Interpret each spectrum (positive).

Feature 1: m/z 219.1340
83.0611, 8 [C4H7N2+]; 84.0450, 8 [C4H6NO+]; 95.0497, 6 [C6H7O+]; 95.0608, 4 [C5H7N2+]; 96.0449, 25 [C5H6NO+]; 98.0608, 4 [C5H8NO+]; 110.0604, 8 [C6H8NO+]; 113.0713, 28 [C5H9N2O+]; 114.0553, 9 [C5H8NO2+]; 125.0712, 18 [C6H9N2O+ loss of C3H10O3]; 126.0550, 4 [C6H8NO2+ loss of C3H11NO2]; 128.0708, 7 [C6H10NO2+ loss of C3H9NO2]; 138.0553, 6 [C7H8NO2+ loss of C2H11NO2]; 139.0586, 20; 169.0968, 4 [C8H13N2O2+ loss of CH6O2]; 170.0813, 11 [C8H12NO3+ loss of CH7NO]; 187.1079, 100 [C8H15N2O3+ loss of CH4O]; 219.1344, 26 [precursor]
Best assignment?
Composition C9H19N2O4+; not identified further. Confidence 1.00. Observed at 0.9 min.

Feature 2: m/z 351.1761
83.0498, 9 [C5H7O+]; 97.0766, 11 [C5H9N2+]; 98.0605, 19 [C5H8NO+]; 99.0445, 9 [C5H7O2+]; 110.0604, 19 [C6H8NO+]; 111.0442, 9 [C6H7O2+]; 121.0286, 8 [C7H5O2+]; 124.0760, 8 [C7H10NO+]; 125.0598, 9 [C7H9O2+]; 126.0549, 9 [C6H8NO2+]; 128.0710, 9 [C6H10NO2+]; 134.0598, 12 [C8H8NO+]; 138.0553, 8 [C7H8NO2+]; 140.0705, 9 [C7H10NO2+]; 151.0869, 9 [C8H11N2O+]; 152.0708, 13 [C8H10NO2+]; 156.0657, 8 [C7H10NO3+]; 164.0712, 8 [C9H10NO2+]; 166.0859, 12 [C9H12NO2+]; 167.0703, 25 [C9H11O3+]; 184.0972, 10 [C9H14NO3+]; 206.0812, 18 [C11H12NO3+]; 224.0921, 21 [C11H14NO4+]; 241.1195, 8 [C11H17N2O4+]; 242.1029, 9 [C11H16NO5+]; 248.0925, 9 [C13H14NO4+]; 283.1288, 11 [C13H19N2O5+ loss of CH8O3]; 284.1133, 12 [C13H18NO6+ loss of CH9NO2]; 301.1407, 28 [C13H21N2O6+ loss of CH6O2]; 302.1237, 81 [C13H20NO7+ loss of CH7NO]; 305.1124, 9; 315.1544, 14; 319.1511, 100 [C13H23N2O7+ loss of CH4O]; 333.1069, 16; 333.1699, 33; 334.1422, 8
Which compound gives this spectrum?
Likely formula C14H26N2O8 ([M+H]+, ion C14H27N2O8+). Likely class: Organooxygen compounds. Confidence 0.96. Observed at 0.9 min.

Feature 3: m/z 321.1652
84.0449, 16 [C4H6NO+]; 110.0603, 29 [C6H8NO+]; 111.0445, 17 [C6H7O2+]; 125.0712, 32 [C6H9N2O+]; 126.0552, 21 [C6H8NO2+]; 128.0706, 21 [C6H10NO2+]; 133.0650, 16 [C9H9O+]; 134.0601, 31 [C8H8NO+]; 135.0441, 29 [C8H7O2+]; 135.0553, 16 [C7H7N2O+]; 138.0549, 28 [C7H8NO2+]; 140.0705, 13 [C7H10NO2+]; 146.0815, 13 [C6H12NO3+]; 152.0705, 28 [C8H10NO2+]; 161.0711, 18 [C9H9N2O+]; 162.0549, 17 [C9H8NO2+]; 167.0816, 23 [C8H11N2O2+]; 168.0658, 16 [C8H10NO3+]; 176.0700, 23; 177.0662, 36; 193.0976, 67 [C10H13N2O2+]; 194.0815, 50 [C10H12NO3+]; 195.0645, 29; 203.0820, 21 [C11H11N2O2+]; 209.0925, 21 [C10H13N2O3+]; 211.1088, 14 [C10H15N2O3+]; 212.0919, 16 [C10H14NO4+]; 235.1079, 100 [C12H15N2O3+ loss of CH10O4]; 253.1185, 75 [C12H17N2O4+ loss of CH8O3]; 271.1289, 58 [C12H19N2O5+ loss of CH6O2]; 275.1012, 15 [C11H17NO7+•]; 289.1411, 75 [C12H21N2O6+ loss of CH4O]; 303.0957, 34; 303.1309, 24; 303.1594, 20; 304.1215, 13
Which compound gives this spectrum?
Likely formula C13H24N2O7 ([M+H]+, ion C13H25N2O7+). Confidence 0.90. Observed at 1.2 min.

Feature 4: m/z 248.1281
83.0499, 2 [C5H7O+]; 85.0291, 1 [C4H5O2+]; 88.0764, 3 [C4H10NO+]; 96.0451, 1 [C5H6NO+]; 96.0812, 2 [C6H10N+]; 111.0445, 2 [C6H7O2+]; 114.0916, 7 [C6H12NO+]; 126.0553, 3 [C6H8NO2+]; 128.0713, 2 [C6H10NO2+]; 129.0546, 1 [C6H9O3+]; 132.1018, 5 [C6H14NO2+]; 138.0552, 11 [C7H8NO2+]; 141.0550, 2 [C7H9O3+]; 142.0500, 1 [C6H8NO3+]; 156.0653, 5 [C7H10NO3+ loss of C7H8]; 167.0705, 4 [C9H11O3+ loss of C5H7N]; 168.0657, 2 [C8H10NO3+ loss of C6H8]; 170.0812, 2 [C8H12NO3+ loss of C6H6]; 174.0762, 1; 198.0758, 5; 198.1126, 4 [C10H16NO3+ loss of C4H2]; 202.0859, 2; 202.1233, 2 [C13H16NO+ loss of CH2O2]; 204.1020, 1 [C12H14NO2+ loss of C2H4O]; 206.1186, 1 [C12H16NO2+ loss of C2H2O]; 212.1280, 1; 213.0756, 1; 216.0869, 3; 216.1232, 3; 220.0973, 1 [C12H14NO3+ loss of C2H4]; 220.1343, 2 [C13H18NO2+ loss of CO]; 224.9279, 3; 230.0813, 4; 230.1184, 5 [C14H16NO2+ loss of H2O]; 230.1550, 1; 248.1288, 100 [precursor]
What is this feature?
Likely formula C14H17NO3 ([M+H]+, ion C14H18NO3+). Confidence 0.73. Observed at 1.3 min.

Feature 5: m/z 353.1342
105.0706, 7 [C8H9+]; 109.0655, 6 [C7H9O+]; 111.0443, 8 [C6H7O2+]; 131.0859, 7 [C10H11+]; 137.0599, 7 [C8H9O2+]; 138.0552, 8 [C7H8NO2+]; 159.0806, 7 [C11H11O+]; 167.0702, 6 [C9H11O3+]; 173.0961, 9 [C12H13O+]; 175.0759, 7 [C11H11O2+]; 182.0819, 7 [C9H12NO3+]; 187.1125, 6 [C13H15O+]; 199.0754, 6 [C13H11O2+]; 201.0916, 8 [C13H13O2+]; 202.0865, 7 [C12H12NO2+]; 203.1076, 6 [C13H15O2+]; 218.0815, 7 [C12H12NO3+]; 229.0865, 7 [C14H13O3+]; 258.0982, 7 [C11H16NO6+ loss of C5H5NO]; 275.1018, 6 [C11H17NO7+•]; 276.1082, 6 [C11H18NO7+ loss of C5H3N]; 289.0789, 6; 289.1135, 12; 290.1041, 9 [C15H16NO5+ loss of CH5NO2]; 293.1134, 8 [C14H17N2O5+ loss of C2H4O2]; 307.0920, 6; 307.1274, 14; 317.1085, 15; 318.0986, 7 [C16H16NO6+ loss of H2O + NH3]; 321.1092, 7 [C15H17N2O6+ loss of CH4O]; 335.0856, 13; 335.1242, 42 [C16H19N2O6+ loss of H2O]; 335.1597, 9; 336.1091, 22 [C16H18NO7+ loss of NH3]; 336.1535, 7; 353.1348, 100 [precursor]
Identity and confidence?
Composition C16H21N2O7+; not identified further. Confidence 0.96. Observed at 1.7 min.

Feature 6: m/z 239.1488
89.0603, 100 [C4H9O2+]; 133.0861, 42 [C6H13O3+]
What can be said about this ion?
Composition C10H23O6+; not identified further. Likely class: Organooxygen compounds. Confidence 1.00. Observed at 2.1 min.

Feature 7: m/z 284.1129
89.0603, 18 [C4H9O2+]; 117.0550, 100 [C5H9O3+]; 133.0862, 17 [C6H13O3+]; 161.0812, 5 [C7H13O4+]; 192.1017, 4 [C11H14NO2+ loss of C2H4O4]; 238.1070, 5; 266.1028, 14 [C13H16NO5+ loss of H2O]; 267.1448, 19; 284.1127, 7 [precursor]
Best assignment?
Composition C13H18NO6+; not identified further. Confidence 0.98. Observed at 3.2 min.

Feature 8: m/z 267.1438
89.0603, 20 [C4H9O2+]; 117.0550, 100 [C5H9O3+]; 133.0861, 12 [C6H13O3+]; 249.1244, 5; 250.1073, 5
Annotation?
Likely formula C11H22O7 ([M+H]+, ion C11H23O7+). Likely class: Carboxylic acids and derivatives. Confidence 1.00. Observed at 3.4 min.
Chance of each structure for C11H22O7 [M+H]+: COC(=O)COCCOCCOCCOCCO, p=0.22; none of these, p=0.78

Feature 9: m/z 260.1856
99.0446, 100 [C5H7O2+]; 201.1124, 10 [C10H17O4+ loss of C3H9N]; 260.1869, 18 [precursor]
Annotation?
Composition C13H26NO4+; not identified further. Confidence 1.00. Observed at 4.4 min.
Chance of each structure for C13H26NO4 [M]+: [4-carboxy-3-(3-methylbutanoyloxy)butyl]-trimethylazanium, CC(C)CC(=O)OC(CC[N+](C)(C)C)CC(=O)O, p=0.09; (4-carboxy-3-pentanoyloxybutyl)-trimethylazanium, CCCCC(=O)OC(CC[N+](C)(C)C)CC(=O)O, p=0.05; none of these, p=0.86

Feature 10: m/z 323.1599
84.0450, 17 [C4H6NO+]; 98.0605, 6 [C5H8NO+]; 119.0857, 5 [C9H11+]; 120.0810, 100 [C8H10N+]; 121.0650, 9 [C8H9O+]; 133.1015, 5 [C10H13+]; 144.0655, 6 [C6H10NO3+]; 145.1013, 5 [C11H13+]; 157.1012, 6 [C12H13+]; 161.0958, 5 [C11H13O+]; 163.0754, 7 [C10H11O2+]; 171.1168, 6 [C13H15+]; 173.0962, 6 [C12H13O+]; 175.0753, 6 [C11H11O2+]; 180.1019, 58 [C10H14NO2+]; 185.0959, 5 [C13H13O+]; 186.0910, 5 [C12H12NO+]; 189.0905, 6; 199.1118, 5 [C14H15O+]; 203.1060, 7; 217.0850, 6; 217.1216, 6; 231.1024, 6 [C14H15O3+ loss of C2H8N2O2]; 241.1224, 5; 245.1193, 5; 246.1122, 8; 259.0979, 5 [C15H15O4+ loss of CH8N2O]; 259.1328, 7; 277.1079, 5 [C15H17O5+ loss of CH6N2]; 277.1448, 5; 287.1280, 6; 291.1332, 13; 305.1040, 5; 305.1442, 14; 306.1335, 12 [C16H20NO5+ loss of NH3]; 323.1584, 26 [precursor]
What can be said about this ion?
Likely formula C16H22N2O5 ([M+H]+, ion C16H23N2O5+). Likely class: Carboxylic acids and derivatives. Confidence 0.94. Observed at 4.6 min.
Chance of each structure for C16H22N2O5 [M+H]+: COC(=O)C(N)CCC(=O)NC(Cc1ccccc1)C(=O)OC (in silico), p=0.19; none of these, p=0.81

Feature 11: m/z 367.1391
145.1012, 44 [C11H13+]; 157.1013, 54 [C12H13+]; 159.0807, 44 [C11H11O+]; 171.1170, 53 [C13H15+]; 173.0960, 58 [C12H13O+]; 187.1118, 55 [C13H15O+]; 201.0910, 74 [C13H13O2+]; 215.1070, 71 [C14H15O2+]; 217.1223, 46 [C14H17O2+]; 219.1007, 43; 229.0866, 57 [C14H13O3+]; 229.1221, 74; 233.1164, 49; 243.1017, 86 [C15H15O3+]; 243.1383, 54 [C16H19O2+]; 247.0952, 50; 257.1174, 73 [C16H17O3+]; 261.1119, 65; 271.0970, 64 [C16H15O4+ loss of C2H8O4]; 271.1328, 45 [C17H19O3+ loss of CH4O5]; 275.1297, 46 [C16H19O4+ loss of C2H4O4]; 285.1487, 46; 289.1080, 78 [C16H17O5+ loss of C2H6O3]; 289.1445, 43 [C17H21O4+ loss of CH2O4]; 303.1236, 78 [C17H19O5+ loss of CH2O2 + H2O]; 303.1597, 67; 307.1209, 50; 321.1339, 62 [C17H21O6+ loss of CH2O2]; 331.1171, 45; 331.1549, 61; 335.1202, 60; 335.1596, 45; 349.1291, 86 [C18H21O7+ loss of H2O]; 349.1667, 63; 350.1638, 54; 367.1399, 100 [precursor]
Best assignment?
Composition C18H23O8+; not identified further. Confidence 1.00. Observed at 5.3 min.

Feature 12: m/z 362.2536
76.0400, 74 [C2H6NO2+]; 79.0549, 11 [C6H7+]; 81.0705, 46 [C6H9+]; 83.0862, 10 [C6H11+]; 91.0547, 7 [C7H7+]; 93.0704, 24 [C7H9+]; 95.0861, 68 [C7H11+]; 97.1017, 8 [C7H13+]; 105.0703, 9 [C8H9+]; 107.0860, 22 [C8H11+]; 109.1016, 58 [C8H13+]; 119.0858, 12 [C9H11+]; 121.1014, 27 [C9H13+]; 123.1171, 21 [C9H15+]; 131.0857, 11 [C10H11+]; 133.1014, 17 [C10H13+]; 135.1170, 23 [C10H15+]; 137.0963, 9 [C9H13O+]; 145.1013, 15 [C11H13+]; 147.1168, 10 [C11H15+]; 149.1326, 14 [C11H17+]; 159.1169, 16 [C12H15+]; 173.1322, 9 [C13H17+]; 215.1797, 35 [C16H23+]; 233.1901, 49 [C16H25O+]; 249.1121, 8; 251.2006, 100 [C16H27O2+]; 267.1223, 9; 269.2110, 15 [C16H29O3+ loss of C2H7NO3]; 280.2271, 34 [C17H30NO2+ loss of CH6O4]; 281.1384, 8; 295.1176, 8; 308.2220, 40 [C18H30NO3+ loss of 3 H2O]; 309.1331, 9; 326.2329, 65 [C18H32NO4+ loss of 2 H2O]; 327.1444, 9
Annotation?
Likely formula C18H35NO6 ([M+H]+, ion C18H36NO6+). Confidence 0.98. Observed at 5.5 min.
Chance of each structure for C18H35NO6 [M+H]+: O=C(O)CNC(=O)CCCCCCCC(O)C(O)CCCCCCO (in silico), p=0.16; none of these, p=0.84

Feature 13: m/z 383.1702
157.1012, 46 [C12H13+]; 159.0806, 48 [C11H11O+]; 171.1167, 46 [C13H15+]; 173.0962, 59 [C12H13O+]; 175.0754, 46 [C11H11O2+]; 185.0963, 46 [C13H13O+]; 189.0910, 49 [C12H13O2+]; 199.1120, 49 [C14H15O+]; 201.0915, 46 [C13H13O2+]; 203.1068, 63 [C13H15O2+]; 213.0915, 57; 217.0863, 68 [C13H13O3+]; 217.1219, 54; 227.1070, 66; 231.1015, 62 [C14H15O3+]; 231.1373, 53; 241.1226, 62 [C16H17O2+]; 245.0806, 47; 245.1169, 85; 259.0967, 44; 259.1331, 89 [C16H19O3+]; 269.1178, 47 [C17H17O3+]; 273.1125, 66 [C16H17O4+]; 287.1280, 100 [C17H19O4+ loss of C2H8O4]; 291.1243, 46 [C16H19O5+ loss of C3H8O3]; 301.1433, 52; 305.1026, 48 [C16H17O6+ loss of C3H10O2]; 305.1388, 83 [C17H21O5+ loss of C2H6O3]; 315.1219, 53; 319.1548, 67 [C18H23O5+ loss of CH2O2 + H2O]; 333.1338, 70 [C18H21O6+ loss of CH6O2]; 347.1492, 63 [C19H23O6+ loss of 2 H2O]; 348.1512, 62; 351.1456, 45 [C18H23O7+ loss of CH4O]; 365.1599, 76 [C19H25O7+ loss of H2O]; 366.1607, 59
Which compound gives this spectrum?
Likely formula C19H26O8 ([M+H]+, ion C19H27O8+). Confidence 0.96. Observed at 6.0 min.

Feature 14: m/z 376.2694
81.0705, 11 [C6H9+]; 90.0555, 100 [C3H8NO2+]; 93.0704, 5 [C7H9+]; 95.0860, 15 [C7H11+]; 107.0859, 5 [C8H11+]; 109.1015, 11 [C8H13+]; 121.1014, 6 [C9H13+]; 135.1169, 5 [C10H15+]; 215.1795, 7 [C16H23+]; 233.1901, 9 [C16H25O+]; 251.2005, 14 [C16H27O2+]; 280.2271, 15 [C17H30NO2+ loss of C2H8O4]; 308.2220, 12 [C18H30NO3+ loss of CH8O3]; 322.2376, 6 [C19H32NO3+ loss of 3 H2O]; 340.2482, 19 [C19H34NO4+ loss of 2 H2O]
Identity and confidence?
Likely formula C19H37NO6 ([M+H]+, ion C19H38NO6+). Confidence 0.99. Observed at 6.0 min.

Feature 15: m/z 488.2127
153.0547, 48 [C8H9O3+]; 167.0705, 50 [C9H11O3+]; 175.0752, 46 [C11H11O2+]; 205.0853, 42; 217.0861, 44 [C13H13O3+]; 219.1006, 45; 229.0858, 43 [C14H13O3+]; 231.1017, 71 [C14H15O3+]; 243.1021, 45 [C15H15O3+]; 255.1025, 42 [C16H15O3+]; 259.0967, 46 [C15H15O4+]; 269.1175, 42; 273.1128, 60; 287.0923, 45; 287.1286, 56; 297.1122, 52; 301.1079, 64; 315.1232, 79; 319.1182, 57; 329.1388, 44 [C19H21O5+]; 333.1342, 64; 343.1177, 75 [C19H19O6+]; 347.1491, 60 [C19H23O6+]; 351.1449, 46 [C18H23O7+]; 357.1336, 52 [C20H21O6+]; 361.1282, 97 [C19H21O7+]; 375.1441, 99 [C20H23O7+]; 379.1400, 71 [C19H23O8+]; 393.1164, 51; 393.1579, 96; 403.1376, 84; 407.1763, 54; 421.1509, 100 [C21H25O9+ loss of CH9NO2]; 435.1597, 79; 439.1678, 58; 453.1792, 100
What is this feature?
Likely formula C22H30O11 ([M+NH4]+, ion C22H34NO11+). Confidence 0.95. Observed at 6.0 min.

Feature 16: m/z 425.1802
145.1012, 50 [C11H13+]; 157.1010, 50 [C12H13+]; 171.1167, 48 [C13H15+]; 173.0960, 59 [C12H13O+]; 177.0915, 48 [C11H13O2+]; 189.0911, 50 [C12H13O2+]; 199.1122, 60 [C14H15O+]; 203.1069, 52 [C13H15O2+]; 213.0913, 55 [C14H13O2+]; 215.1068, 52 [C14H15O2+]; 227.1071, 76 [C15H15O2+]; 229.1226, 50 [C15H17O2+]; 231.1014, 64 [C14H15O3+]; 241.1228, 90 [C16H17O2+]; 243.1385, 56 [C16H19O2+]; 245.1172, 71 [C15H17O3+]; 255.1020, 64; 255.1386, 47 [C17H19O2+]; 259.1331, 57 [C16H19O3+]; 269.1173, 89; 273.1129, 60 [C16H17O4+]; 283.1332, 52 [C18H19O3+]; 287.1284, 100 [C17H19O4+]; 297.1125, 56 [C18H17O4+]; 301.1069, 55; 301.1439, 83 [C18H21O4+]; 315.1232, 95 [C18H19O5+]; 329.1389, 87 [C19H21O5+ loss of C2H8O4]; 333.1341, 56 [C18H21O6+ loss of C3H8O3]; 347.1496, 83 [C19H23O6+ loss of C2H6O3]; 357.1333, 49 [C20H21O6+ loss of CH8O3]; 375.1451, 83 [C20H23O7+ loss of CH6O2]; 376.1445, 50; 390.1597, 77; 407.1697, 73; 408.1699, 73
What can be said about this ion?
Composition C21H29O9+; not identified further. Confidence 1.00. Observed at 6.6 min.

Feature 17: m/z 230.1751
81.0705, 5 [C6H9+]; 93.0704, 7 [C7H9+]; 95.0861, 5 [C7H11+]; 97.0653, 7 [C6H9O+]; 107.0860, 8 [C8H11+]; 135.1170, 36 [C10H15+ loss of C2H9NO3]; 145.1013, 4 [C11H13+ loss of CH11NO3]; 152.1434, 19 [C10H18N+ loss of C2H6O3]; 153.1275, 22 [C10H17O+ loss of C2H7NO2]; 163.1119, 8 [C11H15O+ loss of CH9NO2]; 170.1541, 6 [C10H20NO+ loss of C2H4O2]; 180.1384, 12 [C11H18NO+ loss of CH6O2]; 198.1490, 100 [C11H20NO2+ loss of CH4O]
What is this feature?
Likely formula C12H23NO3 ([M+H]+, ion C12H24NO3+). Confidence 1.00. Observed at 7.5 min.

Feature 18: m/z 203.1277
83.0861, 100 [C6H11+]; 93.0704, 6 [C7H9+]; 95.0860, 4 [C7H11+]; 111.0807, 82 [C7H11O+ loss of C3H8O3]; 121.0650, 6 [C8H9O+ loss of C2H10O3]; 125.0963, 4 [C8H13O+ loss of C2H6O3]; 129.0911, 7 [C7H13O2+ loss of C3H6O2]; 139.0754, 43 [C8H11O2+ loss of C2H8O2]; 143.1067, 16 [C8H15O2+ loss of C2H4O2]; 157.0859, 41 [C8H13O3+ loss of C2H6O]; 171.1015, 9 [C9H15O3+ loss of CH4O]; 189.1121, 66 [C9H17O4+ loss of CH2]
Which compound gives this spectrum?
Likely formula C10H18O4 ([M+H]+, ion C10H19O4+). Confidence 0.99. Observed at 8.2 min.
Chance of each structure for C10H18O4 [M+H]+: 8-ethoxy-8-oxooctanoic acid, CCOC(=O)CCCCCCC(=O)O, p=0.18; Dimethyl suberate, COC(=O)CCCCCCC(=O)OC, p=0.13; Sebacic acid, O=C(O)CCCCCCCCC(=O)O, p=0.09; COC(=O)CCCCCCCC(=O)O, p=0.08; none of these, p=0.52

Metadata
Source given for the study: environmental samples
Acquired on: Q Exactive
Preparation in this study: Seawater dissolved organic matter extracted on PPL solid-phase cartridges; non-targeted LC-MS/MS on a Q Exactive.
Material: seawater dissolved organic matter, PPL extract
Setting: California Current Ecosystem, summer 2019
Extract: PPL solid-phase extraction
Study: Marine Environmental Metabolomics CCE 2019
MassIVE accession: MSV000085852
